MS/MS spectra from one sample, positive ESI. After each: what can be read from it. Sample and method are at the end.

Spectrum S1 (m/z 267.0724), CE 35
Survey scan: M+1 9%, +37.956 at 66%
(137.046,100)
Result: C10H11N4O5+; most likely C10H10N4O5 as [M+H]+. No structure assigned. Confidence 0.97. tR 3.4 min.
Candidates for C10H10N4O5 [M+H]+, with the chance of each: 0.15 O=CC(CO)OC(C=O)n1cnc2c(=O)[nH]cnc21 | 0.85 other
Fragment ions: 137.046 = C5H5N4O+

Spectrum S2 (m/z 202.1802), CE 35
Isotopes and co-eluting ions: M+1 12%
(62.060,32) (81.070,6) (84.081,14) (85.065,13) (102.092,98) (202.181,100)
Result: Neutral formula C11H23NO2 ([M+H]+); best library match 4-Hydroxy-1-(2-hydroxyethyl)-2,2,6,6-tetramethylpiperidine, SMILES CC1(C)CC(O)CC(C)(C)N1CCO. tR 3.3 min.
Fragment ions: 202.181 = precursor | 102.092 = C5H12NO+ | 85.065 = C5H9O+ | 84.081 = C5H10N+ tetrahydropyridinium (piperidine type) | 81.070 = C6H9+ | 62.060 = C2H8NO+

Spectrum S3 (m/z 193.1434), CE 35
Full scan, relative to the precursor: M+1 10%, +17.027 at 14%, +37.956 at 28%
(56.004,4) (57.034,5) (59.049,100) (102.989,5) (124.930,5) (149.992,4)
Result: The ion is C9H21O4+. Confidence 0.93. tR 3.3 min.
Candidates for C9H20O4 [M+H]+, with the chance of each: 0.26 2-[2-(2-hydroxypropoxy)propoxy]propan-1-ol, CC(O)COC(C)COC(C)CO | 0.11 3-[3-(3-hydroxypropoxy)propoxy]propan-1-ol, OCCCOCCCOCCCO | 0.03 CC(CO)OCCCOCCCO (in silico) | 0.60 other
Fragment ions: 59.049 = C3H7O+ | 57.034 = C3H5O+

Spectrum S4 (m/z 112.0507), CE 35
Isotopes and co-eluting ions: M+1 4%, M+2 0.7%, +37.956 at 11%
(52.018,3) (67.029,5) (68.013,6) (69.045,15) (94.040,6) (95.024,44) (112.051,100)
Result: [M+H]+, C4H5N3O, N=c1ccnc(O)[nH]1, Cytosine [level 2]. Compound class: Diazines. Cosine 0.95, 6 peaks. tR 3.3 min.
Fragment ions: 112.051 = precursor | 95.024 = C4H3N2O+ loss of NH3 | 94.040 = C4H4N3+ loss of H2O | 69.045 = C3H5N2+ loss of HNCO | 68.013 = C3H2NO+ loss of CH4N2 | 67.029 = C3H3N2+ loss of CH3NO | 52.018 = C3H2N+ loss of CH4N2O

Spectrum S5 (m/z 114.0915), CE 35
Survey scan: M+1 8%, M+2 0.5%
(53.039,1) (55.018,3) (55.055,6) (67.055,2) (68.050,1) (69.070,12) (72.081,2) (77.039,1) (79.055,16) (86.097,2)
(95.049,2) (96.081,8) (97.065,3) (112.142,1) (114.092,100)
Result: The ion is C6H12NO+. Confidence 1.00. tR 3.3 min.
Fragment ions: 114.092 = precursor | 97.065 = C6H9O+ loss of NH3 | 96.081 = C6H10N+ loss of H2O | 86.097 = C5H12N+ loss of CO | 79.055 = C6H7+ loss of H2O + NH3 | 72.081 = C4H10N+ loss of C2H2O | 69.070 = C5H9+ loss of CH3NO | 68.050 = C4H6N+ loss of C2H6O | 67.055 = C5H7+ loss of CH5NO | 55.055 = C4H7+ loss of C2H5NO | 55.018 = C3H3O+ loss of C3H9N | 53.039 = C4H5+ loss of C2H7NO

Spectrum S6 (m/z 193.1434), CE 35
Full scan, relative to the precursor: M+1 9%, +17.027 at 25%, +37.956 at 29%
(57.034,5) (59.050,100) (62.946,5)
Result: The ion is C9H21O4+. Confidence 0.98. tR 3.2 min.
Candidates for C9H20O4 [M+H]+, with the chance of each: 0.30 2-[2-(2-hydroxypropoxy)propoxy]propan-1-ol, CC(O)COC(C)COC(C)CO | 0.10 3-[3-(3-hydroxypropoxy)propoxy]propan-1-ol, OCCCOCCCOCCCO | 0.03 CC(CO)OCCCOCCCO (in silico) | 0.57 other
Fragment ions: 59.050 = C3H7O+ | 57.034 = C3H5O+

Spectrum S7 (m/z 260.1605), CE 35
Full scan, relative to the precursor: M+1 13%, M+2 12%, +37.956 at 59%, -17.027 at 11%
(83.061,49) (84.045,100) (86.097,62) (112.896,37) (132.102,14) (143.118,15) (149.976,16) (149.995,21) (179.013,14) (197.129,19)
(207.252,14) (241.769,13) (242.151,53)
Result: C11H22N3O4+; most likely C11H21N3O4 as [M+H]+. No structure assigned. Class: Carboxylic acids and derivatives. Confidence 0.95. tR 3.3 min.
Candidates for C11H21N3O4 [M+H]+, with the chance of each: 0.08 Gln-Leu, CC(C)CC(NC(=O)C(N)CCC(N)=O)C(=O)O | 0.03 Gln-Ile, CCC(C)C(NC(=O)C(N)CCC(N)=O)C(=O)O | 0.89 other
Fragment ions: 242.151 = C11H20N3O3+ loss of H2O | 197.129 = C10H17N2O2+ loss of CH5NO2 | 143.118 = C7H15N2O+ | 132.102 = C6H14NO2+ | 86.097 = C5H12N+ | 84.045 = C4H6NO+ | 83.061 = C4H7N2+

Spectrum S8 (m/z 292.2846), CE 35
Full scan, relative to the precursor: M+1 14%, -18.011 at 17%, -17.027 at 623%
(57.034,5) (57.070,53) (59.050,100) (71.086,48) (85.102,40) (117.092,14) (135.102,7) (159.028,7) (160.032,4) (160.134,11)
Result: C16H38NO3+; most likely C16H34O3 as [M+NH4]+. No structure assigned. Confidence 0.95. tR 3.2 min.
Fragment ions: 160.134 = C8H18NO2+ | 135.102 = C6H15O3+ | 117.092 = C6H13O2+ | 85.102 = C6H13+ | 71.086 = C5H11+ | 59.050 = C3H7O+ | 57.070 = C4H9+ | 57.034 = C3H5O+

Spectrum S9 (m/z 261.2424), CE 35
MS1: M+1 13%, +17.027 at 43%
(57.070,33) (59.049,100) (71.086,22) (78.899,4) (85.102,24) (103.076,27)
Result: C15H33O3+; most likely C15H32O3 as [M+H]+. No structure assigned. Class: Organooxygen compounds. Confidence 0.97. tR 3.3 min.
Candidates for C15H32O3 [M+H]+, with the chance of each: 0.45 1-[2-(2-methoxyethoxy)ethoxy]decane, CCCCCCCCCCOCCOCCOC | 0.55 other
Fragment ions: 103.076 = C5H11O2+ | 85.102 = C6H13+ | 71.086 = C5H11+ | 59.049 = C3H7O+ | 57.070 = C4H9+

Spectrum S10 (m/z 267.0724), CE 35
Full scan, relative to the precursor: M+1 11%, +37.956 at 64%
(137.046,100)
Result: C10H11N4O5+; most likely C10H10N4O5 as [M+H]+. No structure assigned. Confidence 0.97. tR 3.3 min.
Candidates for C10H10N4O5 [M+H]+, with the chance of each: 0.15 O=CC(CO)OC(C=O)n1cnc2c(=O)[nH]cnc21 | 0.85 other
Fragment ions: 137.046 = C5H5N4O+

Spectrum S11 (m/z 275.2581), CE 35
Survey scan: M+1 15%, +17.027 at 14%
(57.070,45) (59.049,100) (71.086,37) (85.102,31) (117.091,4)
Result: C16H35O3+; most likely C16H34O3 as [M+H]+. No structure assigned. Confidence 0.99. tR 3.3 min.
Candidates for C16H34O3 [M+H]+, with the chance of each: 0.11 1-(1-decoxypropan-2-yloxy)propan-2-ol, CCCCCCCCCCOCC(C)OCC(C)O | 0.08 CC(C)CCCC(C)CCOCC(C)OCC(C)O (in silico) | 0.81 other
Fragment ions: 117.091 = C6H13O2+ | 85.102 = C6H13+ | 71.086 = C5H11+ | 59.049 = C3H7O+ | 57.070 = C4H9+

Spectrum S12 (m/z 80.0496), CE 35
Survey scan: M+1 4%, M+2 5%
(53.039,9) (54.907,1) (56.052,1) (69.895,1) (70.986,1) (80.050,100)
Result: The ion is C5H6N+. Confidence 0.99. tR 3.3 min.
Fragment ions: 80.050 = precursor | 53.039 = C4H5+ loss of HCN

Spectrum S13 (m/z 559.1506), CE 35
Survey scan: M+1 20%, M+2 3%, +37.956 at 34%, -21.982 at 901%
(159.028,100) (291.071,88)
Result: The ion is C20H24N8NaO10+. Another ion of the same compound would help confirm this. Confidence 0.91. tR 3.3 min.
Fragment ions: 159.028 = C5H4N4NaO+

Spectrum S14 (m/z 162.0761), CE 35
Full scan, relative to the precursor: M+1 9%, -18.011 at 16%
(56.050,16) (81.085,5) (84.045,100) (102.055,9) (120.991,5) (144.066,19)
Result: The ion is C6H12NO4+. Class: Carboxylic acids and derivatives. Confidence 1.00. tR 3.4 min.
Fragment ions: 144.066 = C6H10NO3+ loss of H2O | 102.055 = C4H8NO2+ loss of C2H4O2 | 84.045 = C4H6NO+ loss of C2H6O3 | 56.050 = C3H6N+

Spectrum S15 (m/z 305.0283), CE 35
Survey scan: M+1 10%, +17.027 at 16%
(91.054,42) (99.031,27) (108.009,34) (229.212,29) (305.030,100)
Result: C10H10KN4O5+; most likely C10H10N4O5 as [M+K]+. No structure assigned. Another ion of the same compound would help confirm this. Confidence 0.90. tR 3.3 min.
Fragment ions: 305.030 = precursor | 91.054 = C7H7+

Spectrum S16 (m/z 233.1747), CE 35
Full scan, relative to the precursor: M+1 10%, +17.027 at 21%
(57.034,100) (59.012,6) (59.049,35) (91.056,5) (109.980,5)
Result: The ion is C12H25O4+. Confidence 0.97. tR 3.3 min.
Candidates, with the chance of each: 0.07 CC=COC(C)COCC(C)OCC(C)O as [M+H]+ (in silico) | 0.05 CC=COCC(C)OCC(C)OCC(C)O as [M+H]+ | 0.04 Tetrapropylene glycol, CC(O)COC(C)COC(C)COC(C)CO as [M+H-H2O]+ | 0.03 3-[3-(3-prop-2-enoxypropoxy)propoxy]propan-1-ol, C=CCOCCCOCCCOCCCO as [M+H]+ | 0.81 other
Fragment ions: 59.049 = C3H7O+ | 59.012 = C2H3O2+ | 57.034 = C3H5O+

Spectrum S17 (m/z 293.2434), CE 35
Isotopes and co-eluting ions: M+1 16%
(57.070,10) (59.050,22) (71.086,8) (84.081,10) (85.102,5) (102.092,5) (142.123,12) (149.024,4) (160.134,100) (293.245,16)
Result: [M+H]+ of C14H32N2O4. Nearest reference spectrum Edetol, CC(O)CN(CCN(CC(C)O)CC(C)O)CC(C)O; the fit is partial, so an isomer is as likely. (Organonitrogen compounds). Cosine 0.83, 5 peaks. tR 3.3 min.
Fragment ions: 293.245 = precursor | 160.134 = C8H18NO2+ | 142.123 = C8H16NO+ | 102.092 = C5H12NO+ | 84.081 = C5H10N+ | 59.050 = C3H7O+

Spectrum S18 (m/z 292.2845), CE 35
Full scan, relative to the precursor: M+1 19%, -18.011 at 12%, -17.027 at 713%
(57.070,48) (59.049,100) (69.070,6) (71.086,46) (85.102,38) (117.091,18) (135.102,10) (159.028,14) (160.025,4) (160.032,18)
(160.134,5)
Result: C16H38NO3+; most likely C16H34O3 as [M+NH4]+. No structure assigned. Confidence 0.94. tR 3.3 min.
Fragment ions: 160.134 = C8H18NO2+ | 135.102 = C6H15O3+ | 117.091 = C6H13O2+ | 85.102 = C6H13+ | 71.086 = C5H11+ | 69.070 = C5H9+ | 59.049 = C3H7O+ | 57.070 = C4H9+

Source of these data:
Organism: Vibrio cholerae
Acquired on: Thermo Fusion Orbitrap
Run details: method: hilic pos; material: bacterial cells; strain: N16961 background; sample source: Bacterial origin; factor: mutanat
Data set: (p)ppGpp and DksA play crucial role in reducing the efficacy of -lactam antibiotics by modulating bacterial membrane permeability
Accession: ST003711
